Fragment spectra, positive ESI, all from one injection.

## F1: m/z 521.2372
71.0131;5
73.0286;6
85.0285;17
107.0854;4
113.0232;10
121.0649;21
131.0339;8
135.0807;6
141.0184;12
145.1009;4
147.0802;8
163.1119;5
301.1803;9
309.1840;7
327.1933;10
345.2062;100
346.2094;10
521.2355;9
C27H37O10+; most likely C27H36O10 as [M+H]+. No structure assigned. Likely class: Steroids and steroid derivatives. tR 227 s.
Chance of each structure for C27H36O10 [M+H]+: CC12CCC(=O)C=C1CCC1C2C(=O)CC2(C)C(C(=O)COC3OC(C(=O)O)C(O)C(O)C3O)CCC12 (in silico) (0.09) | CC12CCC(=O)C=C1C(=O)CC1C2CCC2(C)C(C(=O)COC3OC(C(=O)O)C(O)C(O)C3O)CCC12 (0.03) | CC12CCC(=O)C=C1CCC1C2C(=O)CC2(C)C(C(=O)COC(=O)C(O)C(O)C(O)C(O)C=O)CCC12 (in silico) (0.03) | not listed (0.85)
Peak assignments: 521.2355 = C27H37O10+ (precursor) | 345.2062 = C21H29O4+ | 309.1840 = C21H25O2+ | 301.1803 = C19H25O3+ | 163.1119 = C11H15O+ | 147.0802 = C10H11O+ | 145.1009 = C11H13+ | 141.0184 = C6H5O4+ | 135.0807 = C9H11O+ | 131.0339 = C5H7O4+ | 121.0649 = C8H9O+ | 113.0232 = C5H5O3+ | 107.0854 = C8H11+ | 85.0285 = C4H5O2+ | 73.0286 = C3H5O2+ | 71.0131 = C3H3O2+

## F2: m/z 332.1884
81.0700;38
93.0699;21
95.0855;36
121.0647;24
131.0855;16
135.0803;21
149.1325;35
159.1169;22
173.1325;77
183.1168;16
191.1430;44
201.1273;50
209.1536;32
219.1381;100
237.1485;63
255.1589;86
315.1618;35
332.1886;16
Composition C16H30NO4S+; not identified further. tR 228 s.
Peak assignments: 332.1886 = C16H30NO4S+ (precursor) | 315.1618 = C16H27O4S+ (NH3 lost) | 255.1589 = C14H23O4+ (C2H7NS lost) | 237.1485 = C14H21O3+ (C2H9NOS lost) | 219.1381 = C14H19O2+ | 209.1536 = C13H21O2+ | 201.1273 = C14H17O+ | 191.1430 = C13H19O+ | 183.1168 = C14H15+ | 173.1325 = C13H17+ | 159.1169 = C12H15+ | 149.1325 = C11H17+ | 135.0803 = C9H11O+ | 131.0855 = C10H11+ | 121.0647 = C8H9O+ | 95.0855 = C7H11+ | 93.0699 = C7H9+ | 81.0700 = C6H9+

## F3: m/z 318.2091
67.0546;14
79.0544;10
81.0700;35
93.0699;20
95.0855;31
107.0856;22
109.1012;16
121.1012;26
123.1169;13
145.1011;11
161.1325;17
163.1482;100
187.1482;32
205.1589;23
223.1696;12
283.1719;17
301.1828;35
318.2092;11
C16H32NO3S+; most likely C16H28O3S as [M+NH4]+. No structure assigned. tR 229 s.
Peak assignments: 318.2092 = C16H32NO3S+ (precursor) | 301.1828 = C16H29O3S+ (NH3 lost) | 283.1719 = C16H27O2S+ (H2O + NH3 lost) | 223.1696 = C14H23O2+ (C2H9NOS lost) | 205.1589 = C14H21O+ | 187.1482 = C14H19+ | 163.1482 = C12H19+ | 161.1325 = C12H17+ | 145.1011 = C11H13+ | 123.1169 = C9H15+ | 121.1012 = C9H13+ | 109.1012 = C8H13+ | 107.0856 = C8H11+ | 95.0855 = C7H11+ | 93.0699 = C7H9+ | 81.0700 = C6H9+ | 79.0544 = C6H7+ | 67.0546 = C5H7+

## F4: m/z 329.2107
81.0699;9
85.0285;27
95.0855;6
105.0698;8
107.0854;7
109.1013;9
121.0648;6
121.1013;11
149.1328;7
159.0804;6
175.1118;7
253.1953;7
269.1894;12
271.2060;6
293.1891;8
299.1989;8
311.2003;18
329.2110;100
Composition C21H29O3+; not identified further. tR 230 s.
Peak assignments: 329.2110 = C21H29O3+ (precursor) | 311.2003 = C21H27O2+ (H2O lost) | 299.1989 = C20H27O2+ (CH2O lost) | 293.1891 = C21H25O+ (2 H2O lost) | 271.2060 = C19H27O+ (C2H2O2 lost) | 269.1894 = C19H25O+ (C2H4O2 lost) | 253.1953 = C19H25+ (C2H4O3 lost) | 175.1118 = C12H15O+ | 159.0804 = C11H11O+ | 149.1328 = C11H17+ | 121.1013 = C9H13+ | 121.0648 = C8H9O+ | 109.1013 = C8H13+ | 107.0854 = C8H11+ | 105.0698 = C8H9+ | 95.0855 = C7H11+ | 85.0285 = C4H5O2+ | 81.0699 = C6H9+

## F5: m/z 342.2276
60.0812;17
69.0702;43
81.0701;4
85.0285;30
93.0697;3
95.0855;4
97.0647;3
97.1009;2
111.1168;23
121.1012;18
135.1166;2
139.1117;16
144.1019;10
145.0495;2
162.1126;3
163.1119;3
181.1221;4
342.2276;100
Fragments are those of a acylcarnitine. Mass fits CAR 11:2;O, C18H31NO5, as [M+H]+. tR 230 s.
Peak assignments: 342.2276 = C18H32NO5+ (precursor) | 181.1221 = C11H17O2+ | 163.1119 = C11H15O+ | 162.1126 = C7H16NO3+ | 145.0495 = C6H9O4+ | 144.1019 = C7H14NO2+ | 139.1117 = C9H15O+ | 135.1166 = C10H15+ | 121.1012 = C9H13+ | 111.1168 = C8H15+ | 97.1009 = C7H13+ | 97.0647 = C6H9O+ | 95.0855 = C7H11+ | 93.0697 = C7H9+ | 85.0285 = C4H5O2+ | 81.0701 = C6H9+ | 69.0702 = C5H9+ | 60.0812 = C3H10N+

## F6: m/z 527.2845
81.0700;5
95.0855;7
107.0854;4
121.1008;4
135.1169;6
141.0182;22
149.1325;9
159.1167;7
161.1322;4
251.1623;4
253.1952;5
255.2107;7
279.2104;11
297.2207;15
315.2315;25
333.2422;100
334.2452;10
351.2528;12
C27H43O10+; most likely C27H42O10 as [M+H]+. No structure assigned. tR 230 s.
Chance of each structure for C27H42O10 [M+H]+: CC12CC(=O)C3C(CCC4CC(OC5OC(C(=O)O)C(O)C(O)C5O)CCC43C)C1CCC2C(O)CO (0.08) | CC12CCC(O)CC1CCC1C2CCC2(C)C1CCC2(O)C(=O)COC1OC(C(=O)O)C(O)C(O)C1O (0.04) | not listed (0.88)
Peak assignments: 351.2528 = C21H35O4+ | 333.2422 = C21H33O3+ | 315.2315 = C21H31O2+ | 297.2207 = C21H29O+ | 279.2104 = C21H27+ | 255.2107 = C19H27+ | 253.1952 = C19H25+ | 161.1322 = C12H17+ | 159.1167 = C12H15+ | 149.1325 = C11H17+ | 141.0182 = C6H5O4+ | 135.1169 = C10H15+ | 107.0854 = C8H11+ | 95.0855 = C7H11+ | 81.0700 = C6H9+

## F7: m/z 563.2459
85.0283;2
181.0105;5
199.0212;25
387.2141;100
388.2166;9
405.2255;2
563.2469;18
C27H40NaO11+; most likely C27H40O11 as [M+Na]+. No structure assigned. tR 230 s.
Chance of each structure for C27H40O11 [M+Na]+: Tetrahydroaldosterone-3-glucuronide, CC12CCC(OC3OC(C(=O)O)C(O)C(O)C3O)CC1CCC1C2C2CC3(C(O)O2)C(C(=O)CO)CCC13 (0.17) | CC12CCC(O)CC1CCC1C2C(=O)CC2(C)C1CCC2(O)C(=O)COC1OC(C(=O)O)C(O)C(O)C1O (0.12) | not listed (0.71)
Peak assignments: 563.2469 = C27H40NaO11+ (precursor) | 387.2141 = C21H32NaO5+ | 199.0212 = C6H8NaO6+ | 181.0105 = C6H6NaO5+

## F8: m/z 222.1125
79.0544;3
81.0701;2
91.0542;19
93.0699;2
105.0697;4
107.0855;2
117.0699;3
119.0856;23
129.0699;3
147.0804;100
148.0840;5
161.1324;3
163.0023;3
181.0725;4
Composition C12H16NO3+; not identified further. tR 231 s.
Peak assignments: 147.0804 = C10H11O+ (C2H5NO2 lost) | 119.0856 = C9H11+ | 91.0542 = C7H7+

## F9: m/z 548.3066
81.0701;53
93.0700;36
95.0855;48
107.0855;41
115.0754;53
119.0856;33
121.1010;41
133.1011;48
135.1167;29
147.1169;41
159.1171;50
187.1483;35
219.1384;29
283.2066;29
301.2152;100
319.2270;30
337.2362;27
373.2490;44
C26H46NO11+; most likely C26H42O11 as [M+NH4]+. No structure assigned. tR 231 s.
Peak assignments: 337.2362 = C20H33O4+ | 319.2270 = C20H31O3+ | 301.2152 = C20H29O2+ | 283.2066 = C20H27O+ | 219.1384 = C14H19O2+ | 187.1483 = C14H19+ | 159.1171 = C12H15+ | 147.1169 = C11H15+ | 135.1167 = C10H15+ | 133.1011 = C10H13+ | 121.1010 = C9H13+ | 119.0856 = C9H11+ | 115.0754 = C6H11O2+ | 107.0855 = C8H11+ | 95.0855 = C7H11+ | 93.0700 = C7H9+ | 81.0701 = C6H9+

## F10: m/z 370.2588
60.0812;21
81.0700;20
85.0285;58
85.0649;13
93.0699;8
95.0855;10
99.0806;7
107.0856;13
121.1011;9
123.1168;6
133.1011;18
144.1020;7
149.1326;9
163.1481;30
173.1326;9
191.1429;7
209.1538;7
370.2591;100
CAR 13:2;O, C20H35NO5, [M+H]+; acylcarnitine by its class-specific fragments. tR 231 s.
Peak assignments: 370.2591 = C20H36NO5+ (precursor) | 209.1538 = C13H21O2+ | 191.1429 = C13H19O+ | 173.1326 = C13H17+ | 163.1481 = C12H19+ | 149.1326 = C11H17+ | 144.1020 = C7H14NO2+ | 133.1011 = C10H13+ | 123.1168 = C9H15+ | 121.1011 = C9H13+ | 107.0856 = C8H11+ | 99.0806 = C6H11O+ | 95.0855 = C7H11+ | 93.0699 = C7H9+ | 85.0649 = C5H9O+ | 85.0285 = C4H5O2+ | 81.0700 = C6H9+ | 60.0812 = C3H10N+

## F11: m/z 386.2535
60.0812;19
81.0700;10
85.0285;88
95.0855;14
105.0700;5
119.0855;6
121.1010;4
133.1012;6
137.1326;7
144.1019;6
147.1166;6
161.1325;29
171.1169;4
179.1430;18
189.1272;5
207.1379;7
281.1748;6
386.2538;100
acylcarnitine; CAR 13:2;O2; C20H35NO6; [M+H]+. Only the carbons, unsaturation and extra oxygens of the chain are known. tR 232 s.
Peak assignments: 386.2538 = C20H36NO6+ (precursor) | 281.1748 = C16H25O4+ | 207.1379 = C13H19O2+ | 189.1272 = C13H17O+ | 179.1430 = C12H19O+ | 171.1169 = C13H15+ | 161.1325 = C12H17+ | 147.1166 = C11H15+ | 144.1019 = C7H14NO2+ | 137.1326 = C10H17+ | 133.1012 = C10H13+ | 121.1010 = C9H13+ | 119.0855 = C9H11+ | 105.0700 = C8H9+ | 95.0855 = C7H11+ | 85.0285 = C4H5O2+ | 81.0700 = C6H9+ | 60.0812 = C3H10N+

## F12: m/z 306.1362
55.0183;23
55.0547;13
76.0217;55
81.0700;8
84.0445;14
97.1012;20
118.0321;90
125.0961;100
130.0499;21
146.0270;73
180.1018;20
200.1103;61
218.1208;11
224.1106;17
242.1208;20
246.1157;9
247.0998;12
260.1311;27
C13H24NO5S+; most likely C13H23NO5S as [M+H]+. No structure assigned. tR 233 s.
Peak assignments: 260.1311 = C12H22NO3S+ (CH2O2 lost) | 247.0998 = C11H19O4S+ (C2H5NO lost) | 246.1157 = C11H20NO3S+ (C2H4O2 lost) | 242.1208 = C12H20NO2S+ (CH2O2 + H2O lost) | 224.1106 = C12H18NOS+ (CH6O4 lost) | 218.1208 = C10H20NO2S+ (C3H4O3 lost) | 200.1103 = C10H18NOS+ | 180.1018 = C10H14NO2+ | 146.0270 = C5H8NO2S+ | 130.0499 = C5H8NO3+ | 125.0961 = C8H13O+ | 118.0321 = C4H8NOS+ | 97.1012 = C7H13+ | 84.0445 = C4H6NO+ | 81.0700 = C6H9+ | 76.0217 = C2H6NS+ | 55.0547 = C4H7+ | 55.0183 = C3H3O+

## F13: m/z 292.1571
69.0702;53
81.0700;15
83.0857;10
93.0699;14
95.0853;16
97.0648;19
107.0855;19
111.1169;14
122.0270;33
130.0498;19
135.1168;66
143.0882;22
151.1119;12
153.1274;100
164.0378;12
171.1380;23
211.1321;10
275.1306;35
C13H26NO4S+; most likely C13H25NO4S as [M+H]+. No structure assigned. Likely class: Carboxylic acids and derivatives. tR 233 s.
Chance of each structure for C13H25NO4S [M+H]+: CCCCCCCC(CC(=O)O)SCC(N)C(=O)O (in silico) (0.17) | not listed (0.83)
Peak assignments: 275.1306 = C13H23O4S+ (NH3 lost) | 211.1321 = C12H19O3+ (CH7NOS lost) | 171.1380 = C10H19O2+ | 164.0378 = C5H10NO3S+ | 153.1274 = C10H17O+ | 151.1119 = C10H15O+ | 143.0882 = C8H15S+ | 135.1168 = C10H15+ | 130.0498 = C5H8NO3+ | 122.0270 = C3H8NO2S+ | 111.1169 = C8H15+ | 107.0855 = C8H11+ | 97.0648 = C6H9O+ | 95.0853 = C7H11+ | 93.0699 = C7H9+ | 83.0857 = C6H11+ | 81.0700 = C6H9+ | 69.0702 = C5H9+

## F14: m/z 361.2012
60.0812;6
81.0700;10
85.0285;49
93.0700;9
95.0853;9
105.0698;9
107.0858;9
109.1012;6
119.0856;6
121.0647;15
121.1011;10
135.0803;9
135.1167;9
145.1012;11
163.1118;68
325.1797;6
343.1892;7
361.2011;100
C21H29O5+; most likely C21H28O5 as [M+H]+. No structure assigned. tR 234 s.
Chance of each structure for C21H28O5 [M+H]+: Cortisone, CC12CCC(=O)C=C1CCC1C2C(=O)CC2(C)C1CCC2(O)C(=O)CO (0.33) | CC12CCC(=O)C=C1CCC1C2C(=O)CC2(C)C(C(=O)CO)CCC12O (0.05) | CC(=O)C1CCC2C3CCC4=CC(=O)C(O)(O)CC4(C)C3C(=O)CC12C (0.05) | not listed (0.57)
Peak assignments: 361.2011 = C21H29O5+ (precursor) | 343.1892 = C21H27O4+ (H2O lost) | 325.1797 = C21H25O3+ (2 H2O lost) | 163.1118 = C11H15O+ | 145.1012 = C11H13+ | 135.1167 = C10H15+ | 135.0803 = C9H11O+ | 121.1011 = C9H13+ | 121.0647 = C8H9O+ | 119.0856 = C9H11+ | 109.1012 = C8H13+ | 107.0858 = C8H11+ | 105.0698 = C8H9+ | 95.0853 = C7H11+ | 93.0700 = C7H9+ | 85.0285 = C4H5O2+ | 81.0700 = C6H9+

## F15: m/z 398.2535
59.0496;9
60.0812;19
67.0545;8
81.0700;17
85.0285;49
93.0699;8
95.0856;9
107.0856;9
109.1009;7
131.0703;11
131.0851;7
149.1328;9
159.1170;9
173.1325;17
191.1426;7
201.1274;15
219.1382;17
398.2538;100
Level 3: CAR 14:3;O2 | C21H35NO6 | [M+H]+. tR 234 s.
Peak assignments: 398.2538 = C21H36NO6+ (precursor) | 219.1382 = C14H19O2+ | 201.1274 = C14H17O+ | 191.1426 = C13H19O+ | 173.1325 = C13H17+ | 159.1170 = C12H15+ | 149.1328 = C11H17+ | 131.0851 = C10H11+ | 131.0703 = C6H11O3+ | 109.1009 = C8H13+ | 107.0856 = C8H11+ | 95.0856 = C7H11+ | 93.0699 = C7H9+ | 85.0285 = C4H5O2+ | 81.0700 = C6H9+ | 67.0545 = C5H7+ | 60.0812 = C3H10N+ | 59.0496 = C3H7O+

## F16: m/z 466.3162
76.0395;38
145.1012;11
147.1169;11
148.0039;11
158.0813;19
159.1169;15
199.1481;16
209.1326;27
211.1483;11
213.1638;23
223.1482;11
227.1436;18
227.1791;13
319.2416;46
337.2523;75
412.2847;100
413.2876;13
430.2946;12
[M+H]+ of glycocholic acid (C26H43NO6); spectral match. CC(CCC(=O)NCC(=O)O)C1CCC2C3C(O)CC4CC(O)CCC4(C)C3CC(O)C12C. tR 234 s.
Peak assignments: 430.2946 = C26H40NO4+ (2 H2O lost) | 412.2847 = C26H38NO3+ (3 H2O lost) | 337.2523 = C24H33O+ | 319.2416 = C24H31+ | 227.1791 = C17H23+ | 227.1436 = C16H19O+ | 223.1482 = C17H19+ | 213.1638 = C16H21+ | 211.1483 = C16H19+ | 209.1326 = C16H17+ | 199.1481 = C15H19+ | 159.1169 = C12H15+ | 158.0813 = C7H12NO3+ (piece *C(C)CCC(=O)NCC(=O)O) | 147.1169 = C11H15+ | 145.1012 = C11H13+ | 76.0395 = C2H6NO2+

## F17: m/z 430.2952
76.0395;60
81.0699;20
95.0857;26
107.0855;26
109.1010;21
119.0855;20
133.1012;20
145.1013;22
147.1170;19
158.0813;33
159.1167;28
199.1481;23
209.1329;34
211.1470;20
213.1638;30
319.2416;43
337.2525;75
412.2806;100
[M+H-2H2O]+ of glycocholic acid (C26H43NO6); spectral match. CC(CCC(=O)NCC(=O)O)C1CCC2C3C(O)CC4CC(O)CCC4(C)C3CC(O)C12C. tR 234 s.
Peak assignments: 337.2525 = C24H33O+ (C2H7NO3 lost) | 319.2416 = C24H31+ | 213.1638 = C16H21+ | 211.1470 = C16H19+ | 209.1329 = C16H17+ | 199.1481 = C15H19+ | 159.1167 = C12H15+ | 158.0813 = C7H12NO3+ (piece *C(C)CCC(=O)NCC(=O)O) | 147.1170 = C11H15+ | 145.1013 = C11H13+ | 133.1012 = C10H13+ | 119.0855 = C9H11+ | 109.1010 = C8H13+ | 107.0855 = C8H11+ | 95.0857 = C7H11+ | 81.0699 = C6H9+ | 76.0395 = C2H6NO2+

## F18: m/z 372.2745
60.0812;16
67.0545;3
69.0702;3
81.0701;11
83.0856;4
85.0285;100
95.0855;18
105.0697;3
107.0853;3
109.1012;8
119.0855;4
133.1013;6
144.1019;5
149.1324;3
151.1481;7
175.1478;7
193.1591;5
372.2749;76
[M+H]+ of CAR 13:1;O, C20H37NO5 (rule-based lipid annotation). tR 235 s.
Peak assignments: 372.2749 = C20H38NO5+ (precursor) | 193.1591 = C13H21O+ | 175.1478 = C13H19+ | 151.1481 = C11H19+ | 144.1019 = C7H14NO2+ | 133.1013 = C10H13+ | 119.0855 = C9H11+ | 109.1012 = C8H13+ | 95.0855 = C7H11+ | 85.0285 = C4H5O2+ | 81.0701 = C6H9+ | 60.0812 = C3H10N+

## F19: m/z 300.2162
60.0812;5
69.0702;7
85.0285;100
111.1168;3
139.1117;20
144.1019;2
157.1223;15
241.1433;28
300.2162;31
Level 3: CAR 9:1 | C16H29NO4 | [M+H]+. tR 235 s.
Peak assignments: 300.2162 = C16H30NO4+ (precursor) | 241.1433 = C13H21O4+ (C3H9N lost) | 157.1223 = C9H17O2+ | 139.1117 = C9H15O+ | 85.0285 = C4H5O2+ | 69.0702 = C5H9+ | 60.0812 = C3H10N+

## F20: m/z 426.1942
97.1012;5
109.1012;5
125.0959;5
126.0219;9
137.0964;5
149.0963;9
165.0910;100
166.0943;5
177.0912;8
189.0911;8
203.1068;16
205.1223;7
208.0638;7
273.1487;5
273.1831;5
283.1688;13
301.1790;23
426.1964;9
Composition C21H32NO6S+; not identified further. tR 236 s.
Peak assignments: 426.1964 = C21H32NO6S+ (precursor) | 301.1790 = C19H25O3+ | 283.1688 = C19H23O2+ | 273.1487 = C17H21O3+ | 208.0638 = C7H14NO4S+ | 205.1223 = C13H17O2+ | 203.1068 = C13H15O2+ | 189.0911 = C12H13O2+ | 177.0912 = C11H13O2+ | 165.0910 = C10H13O2+ | 149.0963 = C10H13O+ | 137.0964 = C9H13O+ | 126.0219 = C2H8NO3S+ | 125.0959 = C8H13O+ | 109.1012 = C8H13+ | 97.1012 = C7H13+

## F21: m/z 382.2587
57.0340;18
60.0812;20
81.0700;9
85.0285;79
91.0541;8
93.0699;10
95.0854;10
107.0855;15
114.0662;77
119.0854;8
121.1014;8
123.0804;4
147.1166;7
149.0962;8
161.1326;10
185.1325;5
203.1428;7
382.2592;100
[M+H]+ of CAR 14:3;O, C21H35NO5 (rule-based lipid annotation). tR 236 s.
Peak assignments: 382.2592 = C21H36NO5+ (precursor) | 203.1428 = C14H19O+ | 185.1325 = C14H17+ | 161.1326 = C12H17+ | 149.0962 = C10H13O+ | 147.1166 = C11H15+ | 123.0804 = C8H11O+ | 121.1014 = C9H13+ | 119.0854 = C9H11+ | 107.0855 = C8H11+ | 95.0854 = C7H11+ | 93.0699 = C7H9+ | 91.0541 = C7H7+ | 85.0285 = C4H5O2+ | 81.0700 = C6H9+ | 60.0812 = C3H10N+ | 57.0340 = C3H5O+

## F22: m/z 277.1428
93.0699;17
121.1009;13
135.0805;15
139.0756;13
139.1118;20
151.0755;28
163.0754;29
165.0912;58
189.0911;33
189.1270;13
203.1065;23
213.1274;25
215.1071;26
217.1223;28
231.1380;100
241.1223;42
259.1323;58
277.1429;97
Composition C16H21O4+; not identified further. tR 237 s.
Peak assignments: 277.1429 = C16H21O4+ (precursor) | 259.1323 = C16H19O3+ (H2O lost) | 241.1223 = C16H17O2+ (2 H2O lost) | 231.1380 = C15H19O2+ (CH2O2 lost) | 217.1223 = C14H17O2+ (C2H4O2 lost) | 215.1071 = C14H15O2+ (C2H6O2 lost) | 213.1274 = C15H17O+ (CH2O2 + H2O lost) | 203.1065 = C13H15O2+ (C3H6O2 lost) | 189.1270 = C13H17O+ (C3H4O3 lost) | 189.0911 = C12H13O2+ (C4H8O2 lost) | 165.0912 = C10H13O2+ | 163.0754 = C10H11O2+ | 151.0755 = C9H11O2+ | 139.1118 = C9H15O+ | 139.0756 = C8H11O2+ | 135.0805 = C9H11O+ | 121.1009 = C9H13+ | 93.0699 = C7H9+

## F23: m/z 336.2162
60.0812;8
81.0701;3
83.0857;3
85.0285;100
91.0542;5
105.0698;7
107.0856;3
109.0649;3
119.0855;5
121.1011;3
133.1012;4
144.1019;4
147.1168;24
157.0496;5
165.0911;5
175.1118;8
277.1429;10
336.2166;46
Composition C19H30NO4+; not identified further. tR 237 s.
Peak assignments: 336.2166 = C19H30NO4+ (precursor) | 277.1429 = C16H21O4+ (C3H9N lost) | 175.1118 = C12H15O+ | 165.0911 = C10H13O2+ | 157.0496 = C7H9O4+ | 147.1168 = C11H15+ | 133.1012 = C10H13+ | 119.0855 = C9H11+ | 105.0698 = C8H9+ | 91.0542 = C7H7+ | 85.0285 = C4H5O2+ | 60.0812 = C3H10N+

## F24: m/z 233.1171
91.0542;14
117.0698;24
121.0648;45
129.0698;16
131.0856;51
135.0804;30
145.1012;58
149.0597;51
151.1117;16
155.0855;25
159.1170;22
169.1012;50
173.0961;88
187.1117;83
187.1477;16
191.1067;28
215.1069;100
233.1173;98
Composition C14H17O3+; not identified further. tR 237 s.
Peak assignments: 233.1173 = C14H17O3+ (precursor) | 215.1069 = C14H15O2+ (H2O lost) | 191.1067 = C12H15O2+ (C2H2O lost) | 187.1117 = C13H15O+ (CH2O2 lost) | 173.0961 = C12H13O+ (C2H4O2 lost) | 169.1012 = C13H13+ (CH2O2 + H2O lost) | 159.1170 = C12H15+ (C2H2O3 lost) | 155.0855 = C12H11+ (C2H6O3 lost) | 151.1117 = C10H15O+ (C4H2O2 lost) | 149.0597 = C9H9O2+ (C5H8O lost) | 145.1012 = C11H13+ (C3H4O3 lost) | 135.0804 = C9H11O+ (C5H6O2 lost) | 131.0856 = C10H11+ | 129.0698 = C10H9+ | 121.0648 = C8H9O+ | 117.0698 = C9H9+ | 91.0542 = C7H7+

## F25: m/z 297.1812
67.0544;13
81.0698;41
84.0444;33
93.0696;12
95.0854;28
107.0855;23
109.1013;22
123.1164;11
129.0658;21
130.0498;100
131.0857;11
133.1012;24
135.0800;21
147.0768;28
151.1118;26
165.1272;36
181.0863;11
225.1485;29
Tentative: FA 10:2 amide of glutamine (C15H24N2O4, [M+H]+). tR 239 s.
Peak assignments: 151.1118 = C10H15O+ | 147.0768 = C5H11N2O3+ | 135.0800 = C9H11O+ | 133.1012 = C10H13+ | 131.0857 = C10H11+ | 130.0498 = C5H8NO3+ | 129.0658 = C5H9N2O2+ | 123.1164 = C9H15+ | 109.1013 = C8H13+ | 107.0855 = C8H11+ | 95.0854 = C7H11+ | 93.0696 = C7H9+ | 84.0444 = C4H6NO+ | 81.0698 = C6H9+ | 67.0544 = C5H7+

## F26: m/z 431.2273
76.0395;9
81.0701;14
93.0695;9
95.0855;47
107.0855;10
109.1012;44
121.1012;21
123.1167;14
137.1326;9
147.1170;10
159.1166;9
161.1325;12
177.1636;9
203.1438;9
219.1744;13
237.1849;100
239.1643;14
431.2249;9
Composition C21H35O9+; not identified further. tR 241 s.
Peak assignments: 431.2249 = C21H35O9+ (precursor) | 239.1643 = C14H23O3+ | 237.1849 = C15H25O2+ | 219.1744 = C15H23O+ | 203.1438 = C14H19O+ | 177.1636 = C13H21+ | 161.1325 = C12H17+ | 159.1166 = C12H15+ | 147.1170 = C11H15+ | 137.1326 = C10H17+ | 123.1167 = C9H15+ | 121.1012 = C9H13+ | 109.1012 = C8H13+ | 107.0855 = C8H11+ | 95.0855 = C7H11+ | 93.0695 = C7H9+ | 81.0701 = C6H9+

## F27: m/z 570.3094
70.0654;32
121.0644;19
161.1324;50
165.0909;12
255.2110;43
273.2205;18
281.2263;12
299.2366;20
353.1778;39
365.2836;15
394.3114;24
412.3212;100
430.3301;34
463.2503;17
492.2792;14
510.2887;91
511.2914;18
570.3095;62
C29H48NO8S+; most likely C29H47NO8S as [M+H]+. No structure assigned. Likely class: Steroids and steroid derivatives. tR 242 s.
Peak assignments: 570.3095 = C29H48NO8S+ (precursor) | 510.2887 = C27H44NO6S+ (C2H4O2 lost) | 492.2792 = C27H42NO5S+ (C2H6O3 lost) | 463.2503 = C26H39O5S+ | 430.3301 = C27H44NO3+ | 412.3212 = C27H42NO2+ | 394.3114 = C27H40NO+ | 365.2836 = C26H37O+ | 353.1778 = C19H29O4S+ | 299.2366 = C21H31O+ | 281.2263 = C21H29+ | 273.2205 = C19H29O+ | 255.2110 = C19H27+ | 165.0909 = C10H13O2+ | 161.1324 = C12H17+ | 121.0644 = C8H9O+ | 70.0654 = C4H8N+

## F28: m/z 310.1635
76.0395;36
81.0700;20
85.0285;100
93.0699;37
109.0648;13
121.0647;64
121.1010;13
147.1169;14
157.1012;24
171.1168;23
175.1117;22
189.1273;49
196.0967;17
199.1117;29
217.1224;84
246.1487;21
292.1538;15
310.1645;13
Composition C16H24NO5+; not identified further. Likely class: Carboxylic acids and derivatives. tR 243 s.
Peak assignments: 310.1645 = C16H24NO5+ (precursor) | 292.1538 = C16H22NO4+ (H2O lost) | 246.1487 = C15H20NO2+ (CH2O2 + H2O lost) | 217.1224 = C14H17O2+ (C2H7NO3 lost) | 199.1117 = C14H15O+ | 196.0967 = C10H14NO3+ | 189.1273 = C13H17O+ | 175.1117 = C12H15O+ | 171.1168 = C13H15+ | 157.1012 = C12H13+ | 147.1169 = C11H15+ | 121.1010 = C9H13+ | 121.0647 = C8H9O+ | 109.0648 = C7H9O+ | 93.0699 = C7H9+ | 85.0285 = C4H5O2+ | 81.0700 = C6H9+ | 76.0395 = C2H6NO2+

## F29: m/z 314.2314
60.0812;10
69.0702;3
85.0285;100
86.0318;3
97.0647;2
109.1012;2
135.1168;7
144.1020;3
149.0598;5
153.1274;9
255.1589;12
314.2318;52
[M+H]+ of CAR 10:1, C17H31NO4 (rule-based lipid annotation). tR 243 s.
Peak assignments: 314.2318 = C17H32NO4+ (precursor) | 255.1589 = C14H23O4+ (C3H9N lost) | 153.1274 = C10H17O+ | 149.0598 = C9H9O2+ | 135.1168 = C10H15+ | 85.0285 = C4H5O2+ | 60.0812 = C3H10N+

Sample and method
Species: Homo sapiens
MS platform: Q Exactive
Preparation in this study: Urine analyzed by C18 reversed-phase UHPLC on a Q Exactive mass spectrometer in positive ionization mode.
Run details: method: C18 RP-UHPLC positive mode, Q Exactive; material: urine; clinical group: healthy
Title: SEED Grants - - Urine
MassIVE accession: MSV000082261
